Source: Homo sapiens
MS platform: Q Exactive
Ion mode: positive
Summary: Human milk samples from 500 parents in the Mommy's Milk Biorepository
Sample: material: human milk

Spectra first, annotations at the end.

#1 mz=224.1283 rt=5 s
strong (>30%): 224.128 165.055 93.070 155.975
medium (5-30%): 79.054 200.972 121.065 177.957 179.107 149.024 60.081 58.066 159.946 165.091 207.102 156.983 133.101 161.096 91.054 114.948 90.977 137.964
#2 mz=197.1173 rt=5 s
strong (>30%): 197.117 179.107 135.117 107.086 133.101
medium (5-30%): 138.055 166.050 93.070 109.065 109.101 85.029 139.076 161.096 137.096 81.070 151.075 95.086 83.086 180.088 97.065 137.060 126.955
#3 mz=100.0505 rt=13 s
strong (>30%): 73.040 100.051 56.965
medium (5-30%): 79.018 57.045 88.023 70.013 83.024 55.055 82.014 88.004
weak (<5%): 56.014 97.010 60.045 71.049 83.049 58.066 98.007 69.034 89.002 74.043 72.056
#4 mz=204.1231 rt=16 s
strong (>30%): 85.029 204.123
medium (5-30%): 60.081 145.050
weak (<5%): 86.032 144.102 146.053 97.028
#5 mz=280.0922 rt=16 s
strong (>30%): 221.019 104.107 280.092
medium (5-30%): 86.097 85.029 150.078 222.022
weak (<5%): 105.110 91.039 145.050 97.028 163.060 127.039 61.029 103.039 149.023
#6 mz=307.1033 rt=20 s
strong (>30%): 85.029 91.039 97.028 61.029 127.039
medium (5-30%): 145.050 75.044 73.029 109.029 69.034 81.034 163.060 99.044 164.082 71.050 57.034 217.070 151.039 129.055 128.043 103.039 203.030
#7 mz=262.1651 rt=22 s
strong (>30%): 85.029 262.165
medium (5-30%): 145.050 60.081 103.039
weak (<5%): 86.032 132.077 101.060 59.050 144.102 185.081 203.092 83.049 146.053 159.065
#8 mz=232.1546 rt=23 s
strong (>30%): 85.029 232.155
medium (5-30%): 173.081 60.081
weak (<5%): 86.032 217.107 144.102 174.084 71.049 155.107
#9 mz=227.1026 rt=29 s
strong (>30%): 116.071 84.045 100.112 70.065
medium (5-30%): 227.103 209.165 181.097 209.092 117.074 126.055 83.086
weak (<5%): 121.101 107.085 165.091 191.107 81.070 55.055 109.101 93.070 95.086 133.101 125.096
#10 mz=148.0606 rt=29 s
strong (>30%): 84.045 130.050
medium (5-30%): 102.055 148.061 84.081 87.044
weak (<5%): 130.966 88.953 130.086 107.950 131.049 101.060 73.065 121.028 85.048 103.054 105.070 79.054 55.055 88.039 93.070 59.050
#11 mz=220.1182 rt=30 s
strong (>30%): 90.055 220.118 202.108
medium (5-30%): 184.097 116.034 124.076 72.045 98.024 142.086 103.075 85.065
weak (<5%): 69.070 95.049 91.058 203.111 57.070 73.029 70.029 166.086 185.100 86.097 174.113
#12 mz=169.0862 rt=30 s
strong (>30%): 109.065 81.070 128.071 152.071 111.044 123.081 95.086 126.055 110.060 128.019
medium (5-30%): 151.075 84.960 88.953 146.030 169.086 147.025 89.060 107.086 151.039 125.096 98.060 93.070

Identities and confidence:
1 (224.1283): Composition C12H18NO3+; not identified further.
Peak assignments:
224.128: C12H18NO3+ precursor
207.102: C12H15O3+
179.107: C11H15O2+
165.091: C10H13O2+
165.055: C9H9O3+
161.096: C11H13O+
133.101: C10H13+
121.065: C8H9O+
93.070: C7H9+
91.054: C7H7+
79.054: C6H7+
2 (197.1173): Composition C11H17O3+; not identified further.
Peak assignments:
197.117: C11H17O3+ precursor
179.107: C11H15O2+
161.096: C11H13O+
151.075: C9H11O2+
139.076: C8H11O2+
137.096: C9H13O+
137.060: C8H9O2+
135.117: C10H15+
133.101: C10H13+
109.101: C8H13+
109.065: C7H9O+
107.086: C8H11+
97.065: C6H9O+
95.086: C7H11+
93.070: C7H9+
85.029: C4H5O2+
83.086: C6H11+
81.070: C6H9+
3 (100.0505): C3H6N3O+; most likely C3H5N3O as [M+H]+. No structure assigned.
Structure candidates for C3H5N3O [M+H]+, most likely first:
cyanomethylurea, N#CCNC(N)=O 0.12
5-amino-1H-imidazol-4-ol, Nc1[nH]cnc1O 0.07
N=C1OC(=N)C1N (in silico) 0.06
4-amino-1,3-dihydroimidazol-2-one, Nc1c[nH]c(=O)[nH]1 0.05
2,5-dihydro-1H-1,3,5-triazin-6-one, O=C1NC=NCN1 0.05
none of these 0.65
Peak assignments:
100.051: C3H6N3O+ precursor
83.024: C3H3N2O+
73.040: C2H5N2O+
57.045: C2H5N2+
56.014: C2H2NO+
4 (204.1231): Putatively Acetylcarnitine (C9H18NO4, [M]+): CC(=O)OC(CC(=O)O)C[N+](C)(C)C Shorthand CAR 2:0. Class: Lipids and lipid-like molecules > Fatty Acyls.
Peak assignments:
204.123: C9H18NO4+ precursor
145.050: C6H9O4+ from *CC(CC(=O)O)OC(C)=O
144.102: C7H14NO2+
85.029: C4H5O2+ acylcarnitine marker
60.081: C3H10N+ protonated trimethylamine
5 (280.0922): C8H20NO6P, seen as [M+Na]+; assigned to Glycero-3-phosphocholine, C[N+](C)(C)CCOP(=O)([O-])OCC(O)CO. Class: Glycerophospholipids.
Structure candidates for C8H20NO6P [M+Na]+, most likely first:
Glycero-3-phosphocholine, C[N+](C)(C)CCOP(=O)([O-])OCC(O)CO 0.96
none of these 0.04
Peak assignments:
280.092: C8H20NNaO6P+ precursor
221.019: C5H11NaO6P+ from *CCOP(=O)([O-])OCC(O)CO
104.107: C5H14NO+ choline
86.097: C5H12N+
85.029: C4H5O2+
6 (307.1033): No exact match. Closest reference: Melibiose, OCC1OC(OCC2OC(O)C(O)C(O)C2O)C(O)C(O)C1O ([M+H-H2O]+ 325.1129), shifted by -18.0106 (-H2O). That gives C12H19O9+. The formula is firmer than the structure.
Peak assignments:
163.060: C6H11O5+
145.050: C6H9O4+
127.039: C6H7O3+
109.029: C6H5O2+
103.039: C4H7O3+
99.044: C5H7O2+
97.028: C5H5O2+
91.039: C3H7O3+
85.029: C4H5O2+
81.034: C5H5O+
73.029: C3H5O2+
71.050: C4H7O+
69.034: C4H5O+
61.029: C2H5O2+
57.034: C3H5O+
7 (262.1651): [M+H]+ of CAR 5:0;O, C12H23NO5 (rule-based lipid annotation).
Peak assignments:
262.165: C12H24NO5+ precursor
145.050: C6H9O4+
103.039: C4H7O3+
85.029: C4H5O2+
60.081: C3H10N+
8 (232.1546): [M+H]+ of CAR 4:0, C11H21NO4; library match, given at the level the spectrum supports. (acylcarnitine).
Peak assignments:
232.155: C11H22NO4+ precursor
173.081: C8H13O4+
144.102: C7H14NO2+
85.029: C4H5O2+
71.049: C4H7O+
60.081: C3H10N+
9 (227.1026): C10H15N2O4+; most likely C10H14N2O4 as [M+H]+. No structure assigned. Class: Carboxylic acids and derivatives.
Peak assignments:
227.103: C10H15N2O4+ precursor
209.092: C10H13N2O3+
181.097: C9H13N2O2+
126.055: C6H8NO2+
121.101: C9H13+
116.071: C5H10NO2+
107.085: C8H11+
84.045: C4H6NO+
83.086: C6H11+
70.065: C4H8N+
10 (148.0606): Putatively glutamic acid (C5H9NO4, [M+H]+): NC(CCC(=O)O)C(=O)O. Belongs to Organic acids and derivatives / Carboxylic acids and derivatives.
Peak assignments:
148.061: C5H10NO4+ precursor
130.050: C5H8NO3+
102.055: C4H8NO2+
84.045: C4H6NO+
11 (220.1182): Neutral formula C9H17NO5 ([M+H]+); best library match pantothenic acid, SMILES CC(C)(CO)C(O)C(=O)NCCC(=O)O. Class: Organooxygen compounds.
Peak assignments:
220.118: C9H18NO5+ precursor
202.108: C9H16NO4+
184.097: C9H14NO3+
174.113: C8H16NO3+
166.086: C9H12NO2+
142.086: C7H12NO2+
124.076: C7H10NO+
116.034: C4H6NO3+ from *C(=O)NCCC(=O)O
103.075: C5H11O2+ from *C(O)C(C)(C)CO
98.024: C4H4NO2+
95.049: C6H7O+
90.055: C3H8NO2+
86.097: C5H12N+
85.065: C5H9O+
73.029: C3H5O2+
72.045: C3H6NO+
70.029: C3H4NO+
69.070: C5H9+
57.070: C4H9+
12 (169.0862): Composition C9H13O3+; not identified further.
Structure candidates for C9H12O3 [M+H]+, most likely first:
methylhexahydrophthalic anhydride, CC12CCCCC1C(=O)OC2=O 0.14
5-methyl-3a,4,5,6,7,7a-hexahydro-2-benzofuran-1,3-dione, CC1CCC2C(=O)OC(=O)C2C1 0.07
none of these 0.79
Peak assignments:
169.086: C9H13O3+ precursor
151.075: C9H11O2+
125.096: C8H13O+
123.081: C8H11O+
111.044: C6H7O2+
109.065: C7H9O+
107.086: C8H11+
95.086: C7H11+
93.070: C7H9+
89.060: C4H9O2+
81.070: C6H9+
